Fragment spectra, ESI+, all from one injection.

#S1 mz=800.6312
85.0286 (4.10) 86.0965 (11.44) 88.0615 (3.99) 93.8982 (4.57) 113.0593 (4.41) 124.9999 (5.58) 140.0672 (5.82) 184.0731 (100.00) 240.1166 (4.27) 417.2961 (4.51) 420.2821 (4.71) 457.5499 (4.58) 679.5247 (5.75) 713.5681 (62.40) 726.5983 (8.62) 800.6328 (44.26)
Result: Not annotated. RT = 9.9 min

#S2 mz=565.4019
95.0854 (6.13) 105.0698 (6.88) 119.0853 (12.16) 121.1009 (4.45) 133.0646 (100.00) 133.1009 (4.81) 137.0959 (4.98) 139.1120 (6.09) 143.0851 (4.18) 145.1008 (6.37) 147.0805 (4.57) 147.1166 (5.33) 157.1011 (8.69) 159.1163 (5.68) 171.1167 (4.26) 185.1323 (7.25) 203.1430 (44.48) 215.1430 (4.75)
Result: Fragments: 203.1430 C14H19O+, 157.1011 C12H13+, 133.0646 C9H9O+, 119.0853 C9H11+. Putatively Canthaxanthin (Euglenanone) (C40H52O2, [M+H]+): CC(C=CC=C(C)C=CC1=C(C)C(=O)CCC1(C)C)=CC=CC=C(C)C=CC=C(C)C=CC1=C(C)C(=O)CCC1(C)C. RT = 9.9 min

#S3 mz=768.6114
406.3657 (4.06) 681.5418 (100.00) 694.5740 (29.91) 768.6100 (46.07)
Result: Not annotated. RT = 9.9 min

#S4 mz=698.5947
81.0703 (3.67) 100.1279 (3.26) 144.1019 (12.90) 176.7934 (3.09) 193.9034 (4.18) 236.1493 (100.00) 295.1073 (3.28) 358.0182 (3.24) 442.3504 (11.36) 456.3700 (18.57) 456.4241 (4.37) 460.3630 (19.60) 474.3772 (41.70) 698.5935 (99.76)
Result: Assigned ions: 474.3772 C26H52NO6+, 460.3630 C25H50NO6+, 236.1493 C10H22NO5+, 144.1019 C7H14NO2+. Fragments are those of a DGTS or DGTA betaine lipid. Mass fits DGTS 31:0, C41H79NO7, as [M+H]+. RT = 9.7 min

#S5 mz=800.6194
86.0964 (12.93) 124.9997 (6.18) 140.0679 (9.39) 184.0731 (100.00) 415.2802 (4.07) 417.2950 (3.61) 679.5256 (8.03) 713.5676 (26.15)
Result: Fragment formulas: 679.5256 C37H76O8P+, 184.0731 C5H15NO4P+, 124.9997 C2H6O4P+, 86.0964 C5H12N+. Level 4: C45H87NO8P+. RT = 9.6 min

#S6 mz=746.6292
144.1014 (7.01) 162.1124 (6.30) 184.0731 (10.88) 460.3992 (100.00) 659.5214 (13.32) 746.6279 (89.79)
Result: Peaks explained: 659.5214 C41H71O6+, 460.3992 C26H54NO5+. Formula only (level 4): ion C46H84NO6+; adduct uncertain. RT = 9.6 min

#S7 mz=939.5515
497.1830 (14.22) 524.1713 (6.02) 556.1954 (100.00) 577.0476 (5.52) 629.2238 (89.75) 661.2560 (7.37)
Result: Not annotated. RT = 9.8 min

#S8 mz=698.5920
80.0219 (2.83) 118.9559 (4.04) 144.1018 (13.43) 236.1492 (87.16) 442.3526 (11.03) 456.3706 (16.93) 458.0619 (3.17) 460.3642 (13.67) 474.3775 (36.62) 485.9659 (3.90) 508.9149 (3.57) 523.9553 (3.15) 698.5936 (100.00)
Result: Fragment formulas: 474.3775 C26H52NO6+, 460.3642 C25H50NO6+, 236.1492 C10H22NO5+, 144.1018 C7H14NO2+. Level 3: DGTS 31:0 | C41H79NO7 | [M+H]+. RT = 9.6 min

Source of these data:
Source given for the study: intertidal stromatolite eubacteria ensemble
Mass spectrometer: Q Exactive
Preparation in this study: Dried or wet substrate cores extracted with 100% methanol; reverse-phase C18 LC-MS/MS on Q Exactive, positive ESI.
Run details: method: C18 reverse phase, positive ESI, Q Exactive; core depth: top; extract: methanol (100%); time: day 2; setting: Middle of pool; material: stromatolite substrate core
Title: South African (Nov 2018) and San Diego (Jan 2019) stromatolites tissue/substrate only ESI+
